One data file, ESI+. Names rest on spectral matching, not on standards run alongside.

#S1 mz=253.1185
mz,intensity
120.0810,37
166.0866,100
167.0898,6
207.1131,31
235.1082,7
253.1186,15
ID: Formula C12H16N2O4, ion [M+H]+. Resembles Ser-phe (NC(CO)C(=O)NC(Cc1ccccc1)C(=O)O) but not peak for peak; possibly an isomer. Belongs to Carboxylic acids and derivatives. RT = 0.8 min.
Peaks:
- 166.0866 = C9H12NO2+ (C3H5NO2 lost)
- 207.1131 = C11H15N2O2+ (CH2O2 lost)
- 235.1082 = C12H15N2O3+ (H2O lost)
- 253.1186 = C12H17N2O4+ precursor

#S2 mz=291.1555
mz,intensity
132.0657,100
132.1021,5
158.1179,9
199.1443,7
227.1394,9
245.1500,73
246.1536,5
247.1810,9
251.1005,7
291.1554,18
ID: Ion formula C12H23N2O6+; adduct and structure open. Likely class: Carboxylic acids and derivatives. (p = 1.00). RT = 1.0 min.
Peaks:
- 132.0657 = C5H10NO3+ (C7H13NO3 lost)
- 132.1021 = C6H14NO2+ (C6H9NO4 lost)
- 158.1179 = C8H16NO2+ (C4H7NO4 lost)
- 199.1443 = C10H19N2O2+ (C2H4O4 lost)
- 227.1394 = C11H19N2O3+ (CH2O2 + H2O lost)
- 245.1500 = C11H21N2O4+ (CH2O2 lost)
- 291.1554 = C12H23N2O6+ precursor

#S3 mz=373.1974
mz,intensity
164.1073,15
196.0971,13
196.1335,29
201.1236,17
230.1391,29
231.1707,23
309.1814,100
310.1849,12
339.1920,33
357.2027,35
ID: Ion formula C17H29N2O7+; adduct and structure open. This ion alone may not settle the call. (p = 0.95). RT = 0.7 min.
Peaks:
- 164.1073 = C10H14NO+
- 196.0971 = C10H14NO3+ (C7H15NO4 lost)
- 196.1335 = C11H18NO2+ (C6H11NO5 lost)
- 201.1236 = C9H17N2O3+ (C8H12O4 lost)
- 230.1391 = C11H20NO4+ (C6H9NO3 lost)
- 231.1707 = C11H23N2O3+ (C6H6O4 lost)
- 309.1814 = C16H25N2O4+ (CH2O2 + H2O lost)

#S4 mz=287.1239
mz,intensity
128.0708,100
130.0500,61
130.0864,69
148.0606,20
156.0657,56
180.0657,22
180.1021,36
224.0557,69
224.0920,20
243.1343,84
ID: Ion formula C12H19N2O6+; adduct and structure open. Likely class: Carboxylic acids and derivatives. (p = 0.99). RT = 0.7 min.
Peaks:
- 128.0708 = C6H10NO2+ (C6H9NO4 lost)
- 130.0500 = C5H8NO3+ (C7H11NO3 lost)
- 130.0864 = C6H12NO2+ (C6H7NO4 lost)
- 148.0606 = C5H10NO4+ (C7H9NO2 lost)
- 156.0657 = C7H10NO3+ (C5H9NO3 lost)
- 180.0657 = C9H10NO3+ (C3H9NO3 lost)
- 180.1021 = C10H14NO2+ (C2H5NO4 lost)
- 224.0557 = C10H10NO5+ (C2H9NO lost)
- 224.0920 = C11H14NO4+ (CH5NO2 lost)
- 243.1343 = C11H19N2O4+ (CO2 lost)

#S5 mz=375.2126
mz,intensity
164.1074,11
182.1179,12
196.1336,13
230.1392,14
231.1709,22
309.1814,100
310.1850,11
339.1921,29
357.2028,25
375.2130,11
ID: Ion C17H31N2O7+, likely [M+H]+ of C17H30N2O7; structure open. (p = 0.78). RT = 0.8 min.
Peaks:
- 164.1074 = C10H14NO+
- 182.1179 = C10H16NO2+ (C7H15NO5 lost)
- 196.1336 = C11H18NO2+ (C6H13NO5 lost)
- 230.1392 = C11H20NO4+ (C6H11NO3 lost)
- 231.1709 = C11H23N2O3+ (C6H8O4 lost)
- 309.1814 = C16H25N2O4+ (CH6O3 lost)
- 339.1921 = C17H27N2O5+ (2 H2O lost)
- 357.2028 = C17H29N2O6+ (H2O lost)
- 375.2130 = C17H31N2O7+ precursor

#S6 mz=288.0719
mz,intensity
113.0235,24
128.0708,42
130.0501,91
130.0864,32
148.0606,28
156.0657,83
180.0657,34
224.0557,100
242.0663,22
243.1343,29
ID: Ion C11H14NO8+, likely [M+H]+ of C11H13NO8; structure open. Likely class: Carboxylic acids and derivatives. (p = 0.94). RT = 0.7 min.
Peaks:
- 113.0235 = C5H5O3+ (C6H9NO5 lost)
- 128.0708 = C6H10NO2+ (C5H4O6 lost)
- 130.0501 = C5H8NO3+ (C6H6O5 lost)
- 148.0606 = C5H10NO4+ (C6H4O4 lost)
- 156.0657 = C7H10NO3+ (C4H4O5 lost)
- 180.0657 = C9H10NO3+ (C2H4O5 lost)
- 224.0557 = C10H10NO5+ (CH2O2 + H2O lost)
- 242.0663 = C10H12NO6+ (CH2O2 lost)

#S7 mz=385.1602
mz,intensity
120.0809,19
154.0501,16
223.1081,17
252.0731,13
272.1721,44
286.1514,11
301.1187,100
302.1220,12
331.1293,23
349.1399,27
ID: Ion C17H25N2O8+, likely [M+H]+ of C17H24N2O8; structure open. Likely class: Carboxylic acids and derivatives. (p = 0.91). RT = 0.7 min.
Chance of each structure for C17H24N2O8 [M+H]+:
- O=C(CNCC(=O)C(O)C(O)C(O)CO)NC(Cc1ccccc1)C(=O)O (in silico) 11%
- something else 89%
Peaks:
- 154.0501 = C7H8NO3+
- 223.1081 = C11H15N2O3+ (C6H10O5 lost)
- 301.1187 = C16H17N2O4+ (CH8O4 lost)
- 331.1293 = C17H19N2O5+ (3 H2O lost)
- 349.1399 = C17H21N2O6+ (2 H2O lost)

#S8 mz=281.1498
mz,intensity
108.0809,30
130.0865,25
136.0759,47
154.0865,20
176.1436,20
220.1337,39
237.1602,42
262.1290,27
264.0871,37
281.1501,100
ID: Ion formula probably C14H21N2O4+. (p = 0.52). RT = 0.8 min.
Peaks:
- 108.0809 = C7H10N+ (C7H11NO4 lost)
- 130.0865 = C6H12NO2+ (C8H9NO2 lost)
- 136.0759 = C8H10NO+ (C6H11NO3 lost)
- 154.0865 = C8H12NO2+ (C6H9NO2 lost)
- 176.1436 = C12H18N+ (C2H3NO4 lost)
- 220.1337 = C13H18NO2+ (CH3NO2 lost)
- 237.1602 = C13H21N2O2+ (CO2 lost)
- 281.1501 = C14H21N2O4+ precursor

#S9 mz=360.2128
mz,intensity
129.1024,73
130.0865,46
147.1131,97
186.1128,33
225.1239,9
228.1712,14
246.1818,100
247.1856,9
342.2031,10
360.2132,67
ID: Ion C16H30N3O6+, likely [M+H]+ of C16H29N3O6; structure open. (p = 0.98). RT = 1.0 min.
Peaks:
- 130.0865 = C6H12NO2+
- 147.1131 = C6H15N2O2+
- 186.1128 = C9H16NO3+ (C7H14N2O3 lost)
- 225.1239 = C11H17N2O3+ (C5H13NO3 lost)
- 228.1712 = C11H22N3O2+ (C5H8O4 lost)
- 246.1818 = C11H24N3O3+ (C5H6O3 lost)
- 342.2031 = C16H28N3O5+ (H2O lost)
- 360.2132 = C16H30N3O6+ precursor

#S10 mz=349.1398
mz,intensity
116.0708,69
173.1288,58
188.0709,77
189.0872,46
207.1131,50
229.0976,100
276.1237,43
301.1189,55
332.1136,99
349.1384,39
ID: Ion formula C17H21N2O6+; adduct and structure open. (p = 1.00). RT = 0.9 min.
Peaks:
- 116.0708 = C5H10NO2+
- 188.0709 = C11H10NO2+ (C6H11NO4 lost)
- 189.0872 = C7H13N2O4+ (C10H8O2 lost)
- 207.1131 = C11H15N2O2+ (C6H6O4 lost)
- 229.0976 = C13H13N2O2+ (C4H8O4 lost)
- 276.1237 = C15H18NO4+ (C2H3NO2 lost)
- 301.1189 = C16H17N2O4+ (CH4O2 lost)
- 332.1136 = C17H18NO6+ (NH3 lost)
- 349.1384 = C17H21N2O6+ precursor

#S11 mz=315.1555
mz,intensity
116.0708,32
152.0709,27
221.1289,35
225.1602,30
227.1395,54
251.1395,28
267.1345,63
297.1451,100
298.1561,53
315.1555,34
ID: Ion C14H23N2O6+, likely [M+H]+ of C14H22N2O6; structure open. Likely class: Carboxylic acids and derivatives. (p = 0.89). RT = 0.8 min.
Peaks:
- 116.0708 = C5H10NO2+ (C9H13NO4 lost)
- 152.0709 = C8H10NO2+ (C6H13NO4 lost)
- 221.1289 = C12H17N2O2+ (C2H6O4 lost)
- 225.1602 = C12H21N2O2+ (C2H2O4 lost)
- 227.1395 = C11H19N2O3+ (C3H4O3 lost)
- 251.1395 = C13H19N2O3+ (CH2O2 + H2O lost)
- 267.1345 = C13H19N2O4+ (CH4O2 lost)
- 297.1451 = C14H21N2O5+ (H2O lost)
- 315.1555 = C14H23N2O6+ precursor

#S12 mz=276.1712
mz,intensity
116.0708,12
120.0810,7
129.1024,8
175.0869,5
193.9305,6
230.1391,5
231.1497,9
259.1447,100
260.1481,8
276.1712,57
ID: Ion formula probably C15H22N3O2+. (p = 0.61). RT = 1.0 min.
Chance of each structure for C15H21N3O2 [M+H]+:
- 3-(4-aminobutyl)-6-benzylpiperazine-2,5-dione, NCCCCC1NC(=O)C(Cc2ccccc2)NC1=O 28%
- something else 72%
Peaks:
- 116.0708 = C5H10NO2+ (C10H12N2 lost)
- 175.0869 = C10H11N2O+ (C5H11NO lost)
- 231.1497 = C14H19N2O+ (CH3NO lost)
- 259.1447 = C15H19N2O2+ (NH3 lost)
- 276.1712 = C15H22N3O2+ precursor

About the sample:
Sample origin: Bacillus sp. YR335
Acquired on: Q Exactive
Sample metadata: medium: R2A; method: C18 reverse phase, positive mode, Q Exactive; material: culture supernatant; strain: Bacillus sp. YR335; extract: methanol-water (1:1)
Title: Populus trees 153 microbial isolates
Repository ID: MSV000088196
